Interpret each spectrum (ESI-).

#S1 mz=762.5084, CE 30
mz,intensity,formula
59.0127,5,C2H3O2-
78.9579,6,O3P-
140.0109,11,C2H7NO4P-
177.1642,2,
196.0375,8,C5H11NO5P-
229.1959,7,
255.2329,100,
283.2431,34,
327.2328,36,
452.2781,5,C28H38NO4-
-> phosphatidylethanolamine; PE 16:0_22:6; C43H74NO8P; [M-H]-. Eluted at 0.9 min.

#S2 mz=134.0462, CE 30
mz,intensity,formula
91.0542,1,
92.0244,2,C4H2N3- loss of CH2N2
107.0353,8,C4H3N4- loss of HCN
134.0462,100,C5H4N5- (precursor)
-> Ion formula C5H4N5-; adduct and structure open. Eluted at 0.8 min.

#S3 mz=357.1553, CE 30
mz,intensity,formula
59.0128,34,C2H3O2-
71.0128,11,C3H3O2-
73.0285,12,C3H5O2-
85.0285,13,C4H5O2-
89.0234,4,C3H5O3-
97.0285,4,C5H5O2-
101.0234,27,C4H5O3-
103.0390,3,
113.0234,7,C5H5O3-
115.0391,5,C5H7O3-
131.0340,10,C5H7O4-
145.0498,2,
161.0448,3,
163.0604,100,C6H11O5-
297.1342,40,
339.0896,4,
-> Ion formula C17H25O8-; adduct and structure open. Eluted at 0.9 min.

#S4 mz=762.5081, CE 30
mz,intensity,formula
59.0127,5,C2H3O2-
78.9580,6,O3P-
140.0110,13,C2H7NO4P-
177.1641,2,
196.0375,9,C5H11NO5P-
229.1958,6,
255.2329,100,
283.2430,34,
327.2328,39,
452.2781,6,C28H38NO4-
-> [M-H]- of PE 16:0_22:6, C43H74NO8P (rule-based lipid annotation). Double-bond positions are not determined. Eluted at 1.0 min.

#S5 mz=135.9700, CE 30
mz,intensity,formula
61.9873,1,
79.9562,1,
80.9641,8,HO3S- loss of C2HNO
89.0135,1,
94.9795,1,
105.9594,2,CNO3S- loss of CH2O
109.9409,1,
135.9700,100,C2H2NO4S- (precursor)
-> C2H2NO4S-; most likely C2H3NO4S as [M-H]-. No structure assigned. Eluted at 0.4 min.
Candidates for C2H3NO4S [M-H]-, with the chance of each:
isocyanatomethanesulfonic acid, O=C=NCS(=O)(=O)O, p=19%
O=C1COS(=O)(=O)N1 (in silico), p=5%
not listed, p=76%

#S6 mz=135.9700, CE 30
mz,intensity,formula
79.9563,1,
80.9641,8,HO3S- loss of C2HNO
89.0134,1,
94.9794,1,
105.9594,2,CNO3S- loss of CH2O
109.9411,1,
135.9700,100,C2H2NO4S- (precursor)
-> C2H2NO4S-; most likely C2H3NO4S as [M-H]-. No structure assigned. Eluted at 0.2 min.
Candidates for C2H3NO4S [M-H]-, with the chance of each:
isocyanatomethanesulfonic acid, O=C=NCS(=O)(=O)O, p=19%
O=C1COS(=O)(=O)N1 (in silico), p=5%
not listed, p=76%

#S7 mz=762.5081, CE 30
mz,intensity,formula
59.0127,5,C2H3O2-
78.9580,5,O3P-
140.0109,12,C2H7NO4P-
177.1641,2,
196.0375,9,C5H11NO5P-
229.1959,7,
255.2329,100,
283.2431,34,
327.2330,38,
452.2784,7,C28H38NO4-
-> Head-group and chain ions give phosphatidylethanolamine: PE 16:0_22:6, C43H74NO8P, [M-H]-. Double-bond positions are not determined. Eluted at 0.8 min.

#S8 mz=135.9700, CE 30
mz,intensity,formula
79.9563,1,
80.9641,8,HO3S- loss of C2HNO
89.0135,1,
94.9795,1,
105.9595,2,CNO3S- loss of CH2O
109.9410,1,
135.9700,100,C2H2NO4S- (precursor)
-> C2H2NO4S-; most likely C2H3NO4S as [M-H]-. No structure assigned. Eluted at 0.2 min.
Candidates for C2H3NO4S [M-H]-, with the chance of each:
isocyanatomethanesulfonic acid, O=C=NCS(=O)(=O)O, p=19%
O=C1COS(=O)(=O)N1 (in silico), p=5%
not listed, p=76%

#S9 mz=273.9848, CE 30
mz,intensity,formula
96.9590,18,HO4S-
150.0009,100,C7H4NOS-
273.9847,49,C9H8NO5S2- (precursor)
-> C9H8NO5S2-; most likely C9H9NO5S2 as [M-H]-. No structure assigned. Eluted at 0.6 min.
Candidates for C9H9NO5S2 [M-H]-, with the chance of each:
O=c1c2ccccc2sn1CCOS(=O)(=O)O (in silico), p=8%
O=c1sc2ccccc2n1CCOS(=O)(=O)O (in silico), p=5%
not listed, p=87%

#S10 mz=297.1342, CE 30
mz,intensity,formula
55.0178,3,
57.0335,4,
59.0128,70,C2H3O2-
69.0336,2,
71.0128,44,C3H3O2-
73.0285,43,C3H5O2-
85.0285,32,C4H5O2-
89.0235,13,C3H5O3-
97.0286,16,C5H5O2-
101.0235,82,C4H5O3-
103.0391,7,C4H7O3-
113.0235,15,C5H5O3-
115.0392,10,C5H7O3-
127.0393,4,
131.0341,10,C5H7O4-
145.0497,3,
161.0448,6,C6H9O5-
163.0604,100,C6H11O5-
278.8742,6,
297.1347,15,C15H21O6- (precursor)
-> C15H21O6-; most likely C15H22O6 as [M-H]-. No structure assigned. Eluted at 0.8 min.

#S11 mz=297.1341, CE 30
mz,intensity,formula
55.0178,3,
57.0334,2,
59.0127,45,C2H3O2-
69.0335,3,
71.0128,37,C3H3O2-
73.0284,43,C3H5O2-
85.0285,30,C4H5O2-
88.0393,6,
89.0234,12,C3H5O3-
97.0285,15,C5H5O2-
101.0234,74,C4H5O3-
103.0390,8,C4H7O3-
113.0234,13,C5H5O3-
115.0391,10,C5H7O3-
127.0391,4,
131.0341,9,C5H7O4-
145.0497,3,
161.0447,7,C6H9O5-
163.0605,100,C6H11O5-
278.8736,7,
279.2333,3,
297.1343,16,C15H21O6- (precursor)
-> C15H21O6-; most likely C15H22O6 as [M-H]-. No structure assigned. Eluted at 0.7 min.

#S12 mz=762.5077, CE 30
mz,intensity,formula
59.0127,5,C2H3O2-
78.9579,5,O3P-
140.0109,13,C2H7NO4P-
177.1641,2,
196.0374,9,C5H11NO5P-
229.1959,6,
255.2328,100,
283.2430,33,
327.2328,38,
452.2780,6,C28H38NO4-
-> [M-H]- of PE 16:0_22:6, C43H74NO8P (rule-based lipid annotation). Chain lengths come from the fragments; sn-positions and double-bond positions are open. Eluted at 0.7 min.

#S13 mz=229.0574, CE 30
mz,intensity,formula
127.0139,13,C4H3N2O3-
154.0249,100,C5H4N3O3- loss of C2H5NO2
167.0202,3,
186.0513,48,C6H8N3O4- loss of HNCO
197.0310,3,
229.0574,10,C7H9N4O5- (precursor)
-> C7H9N4O5-; most likely C7H10N4O5 as [M-H]-. No structure assigned. Eluted at 0.7 min.
Candidates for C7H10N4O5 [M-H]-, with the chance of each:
4,5-dimethoxy-7,9-dihydro-3H-purine-2,6,8-trione, COC12NC(=O)NC(=O)C1(OC)NC(=O)N2, p=36%
(5-methoxy-1-methyl-2,4,6-trioxo-1,3-diazinan-5-yl)urea, COC1(NC(N)=O)C(=O)NC(=O)N(C)C1=O, p=4%
1-(5-methoxy-2,4,6-trioxo-1,3-diazinan-5-yl)-3-methylurea, CNC(=O)NC1(OC)C(=O)NC(=O)NC1=O, p=3%
not listed, p=57%

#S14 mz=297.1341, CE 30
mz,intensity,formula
55.0178,4,
57.0334,2,
59.0127,52,C2H3O2-
69.0334,4,C4H5O-
71.0128,44,C3H3O2-
73.0284,47,C3H5O2-
85.0284,31,C4H5O2-
89.0234,12,C3H5O3-
97.0285,17,C5H5O2-
101.0234,86,C4H5O3-
103.0390,8,C4H7O3-
113.0234,16,C5H5O3-
115.0390,12,C5H7O3-
127.0390,4,
131.0340,8,C5H7O4-
133.0650,2,
145.0498,2,
161.0447,7,C6H9O5-
163.0604,100,C6H11O5-
278.8737,5,
297.1346,17,C15H21O6- (precursor)
-> C15H21O6-; most likely C15H22O6 as [M-H]-. No structure assigned. Eluted at 0.7 min.

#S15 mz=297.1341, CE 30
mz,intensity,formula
55.0178,3,
57.0334,3,
59.0127,50,C2H3O2-
69.0334,3,
71.0128,41,C3H3O2-
73.0284,42,C3H5O2-
85.0285,31,C4H5O2-
89.0234,12,C3H5O3-
97.0285,16,C5H5O2-
101.0234,82,C4H5O3-
103.0390,7,C4H7O3-
113.0234,14,C5H5O3-
115.0390,11,C5H7O3-
127.0389,4,
131.0340,10,C5H7O4-
145.0498,3,
161.0446,6,C6H9O5-
163.0604,100,C6H11O5-
278.8737,9,
297.1345,18,C15H21O6- (precursor)
-> C15H21O6-; most likely C15H22O6 as [M-H]-. No structure assigned. Eluted at 0.8 min.

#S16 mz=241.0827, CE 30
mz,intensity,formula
56.0308,2,
59.0127,28,C2H3O2-
59.0617,2,C2H7N2-
73.0283,2,C3H5O2-
85.0909,2,
115.0390,5,C5H7O3-
125.0346,12,C5H5N2O2-
131.9869,2,
151.0504,33,C7H7N2O2- loss of C3H6O3
159.1017,4,
172.9570,2,
194.8911,7,
241.0828,100,C10H13N2O5- (precursor)
-> Ion formula C10H13N2O5-; adduct and structure open. Eluted at 1.0 min.

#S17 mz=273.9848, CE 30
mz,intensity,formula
96.9591,17,HO4S-
150.0010,100,C7H4NOS-
273.9849,45,C9H8NO5S2- (precursor)
-> C9H8NO5S2-; most likely C9H9NO5S2 as [M-H]-. No structure assigned. Eluted at 0.7 min.
Candidates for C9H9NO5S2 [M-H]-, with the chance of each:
O=c1c2ccccc2sn1CCOS(=O)(=O)O (in silico), p=8%
O=c1sc2ccccc2n1CCOS(=O)(=O)O (in silico), p=5%
not listed, p=87%

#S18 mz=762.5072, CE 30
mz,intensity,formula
59.0127,5,C2H3O2-
78.9580,6,O3P-
140.0108,12,C2H7NO4P-
196.0374,9,C5H11NO5P-
229.1957,8,
255.2327,100,
283.2429,33,
327.2327,38,
452.2779,6,C28H38NO4-
-> phosphatidylethanolamine; PE 16:0_22:6; C43H74NO8P; [M-H]-. Eluted at 0.6 min.

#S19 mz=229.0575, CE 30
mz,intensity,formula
127.0140,12,C4H3N2O3-
154.0250,100,C5H4N3O3- loss of C2H5NO2
167.0202,3,
186.0514,49,C6H8N3O4- loss of HNCO
197.0309,3,
229.0575,8,C7H9N4O5- (precursor)
-> C7H9N4O5-; most likely C7H10N4O5 as [M-H]-. No structure assigned. Eluted at 0.8 min.
Candidates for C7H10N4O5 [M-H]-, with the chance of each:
4,5-dimethoxy-7,9-dihydro-3H-purine-2,6,8-trione, COC12NC(=O)NC(=O)C1(OC)NC(=O)N2, p=36%
(5-methoxy-1-methyl-2,4,6-trioxo-1,3-diazinan-5-yl)urea, COC1(NC(N)=O)C(=O)NC(=O)N(C)C1=O, p=4%
1-(5-methoxy-2,4,6-trioxo-1,3-diazinan-5-yl)-3-methylurea, CNC(=O)NC1(OC)C(=O)NC(=O)NC1=O, p=3%
not listed, p=57%

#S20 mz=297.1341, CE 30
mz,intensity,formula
55.0178,5,C3H3O-
57.0335,3,
59.0128,56,C2H3O2-
69.0336,2,
71.0128,38,C3H3O2-
73.0284,39,C3H5O2-
85.0285,29,C4H5O2-
89.0234,12,C3H5O3-
97.0285,13,C5H5O2-
101.0234,83,C4H5O3-
103.0391,6,C4H7O3-
113.0234,14,C5H5O3-
115.0391,9,C5H7O3-
127.0391,3,
131.0341,14,C5H7O4-
145.0498,2,
161.0448,6,C6H9O5-
163.0604,100,C6H11O5-
278.8734,6,
297.1344,14,C15H21O6- (precursor)
-> Ion formula C15H21O6-; adduct and structure open. Eluted at 0.9 min.

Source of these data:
Organism: Mus musculus
MS platform: Thermo Q Exactive HF-X Orbitrap
Treatment: fasting 18 h
Genotype: hepatic Pptc7 knockout
Method: HILIC negative mode
Material: Liver
Extract: acetonitrile/methanol/water 4/4/2
Sample: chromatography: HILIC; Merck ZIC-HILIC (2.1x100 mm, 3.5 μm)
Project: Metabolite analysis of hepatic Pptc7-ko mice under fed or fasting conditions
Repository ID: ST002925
